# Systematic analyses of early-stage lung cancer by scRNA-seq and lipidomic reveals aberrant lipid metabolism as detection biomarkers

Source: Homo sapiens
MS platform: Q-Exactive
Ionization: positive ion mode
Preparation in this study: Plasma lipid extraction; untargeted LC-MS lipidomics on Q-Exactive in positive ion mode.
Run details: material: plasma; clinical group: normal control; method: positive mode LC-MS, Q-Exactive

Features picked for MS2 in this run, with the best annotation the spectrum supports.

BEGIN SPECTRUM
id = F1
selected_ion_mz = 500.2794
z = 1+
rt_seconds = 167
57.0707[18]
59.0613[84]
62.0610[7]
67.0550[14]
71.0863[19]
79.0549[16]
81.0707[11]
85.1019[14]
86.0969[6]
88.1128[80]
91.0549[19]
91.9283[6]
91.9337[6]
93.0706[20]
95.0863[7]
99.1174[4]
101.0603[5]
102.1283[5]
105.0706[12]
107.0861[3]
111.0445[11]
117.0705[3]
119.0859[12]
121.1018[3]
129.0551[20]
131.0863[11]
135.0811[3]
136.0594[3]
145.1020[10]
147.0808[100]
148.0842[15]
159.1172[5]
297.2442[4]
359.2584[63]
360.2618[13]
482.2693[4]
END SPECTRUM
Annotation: LPE 20:5, C25H42NO7P, [M+H]+; lysophosphatidylethanolamine by its class-specific fragments.
Peak formulas, by exact mass: 57.0707 C4H9+ | 62.0610 C2H8NO+ | 67.0550 C5H7+ | 71.0863 C5H11+ | 79.0549 C6H7+ | 81.0707 C6H9+ | 85.1019 C6H13+ | 88.1128 C5H14N+ | 91.0549 C7H7+ | 93.0706 C7H9+ | 95.0863 C7H11+ | 99.1174 C7H15+ | 101.0603 C5H9O2+ | 102.1283 C6H16N+ | 105.0706 C8H9+ | 111.0445 C6H7O2+ | 119.0859 C9H11+ | 129.0551 C6H9O3+ | 131.0863 C10H11+ | 145.1020 C11H13+ | 147.0808 C10H11O+ | 159.1172 C12H15+ | 297.2442 C18H33O3+ | 359.2584 C23H35O3+

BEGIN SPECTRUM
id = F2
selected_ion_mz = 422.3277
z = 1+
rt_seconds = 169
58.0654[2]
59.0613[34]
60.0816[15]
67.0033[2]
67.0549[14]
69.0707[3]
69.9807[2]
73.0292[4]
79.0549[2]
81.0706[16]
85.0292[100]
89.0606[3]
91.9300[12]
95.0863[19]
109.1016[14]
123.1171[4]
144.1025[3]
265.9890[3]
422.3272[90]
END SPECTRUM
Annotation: The ion is C25H44NO4+. Class: Fatty Acyls. (p = 1.00).
Peak formulas, by exact mass: 60.0816 C3H10N+ | 67.0549 C5H7+ | 73.0292 C3H5O2+ | 81.0706 C6H9+ | 85.0292 C4H5O2+ | 95.0863 C7H11+ | 109.1016 C8H13+ | 123.1171 C9H15+ | 422.3272 precursor

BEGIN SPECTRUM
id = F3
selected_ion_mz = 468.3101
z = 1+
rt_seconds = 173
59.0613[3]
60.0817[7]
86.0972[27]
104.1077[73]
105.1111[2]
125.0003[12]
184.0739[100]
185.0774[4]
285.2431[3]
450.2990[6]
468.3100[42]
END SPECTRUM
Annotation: Level 3: LPC 14:0 | C22H46NO7P | [M+H]+. Branching and the place of the chain on the backbone are not determined.
Peak formulas, by exact mass: 60.0817 C3H10N+ | 86.0972 C5H12N+ | 104.1077 C5H14NO+ | 125.0003 C2H6O4P+ | 184.0739 C5H15NO4P+ | 450.2990 C22H45NO6P+ loss of H2O | 468.3100 precursor
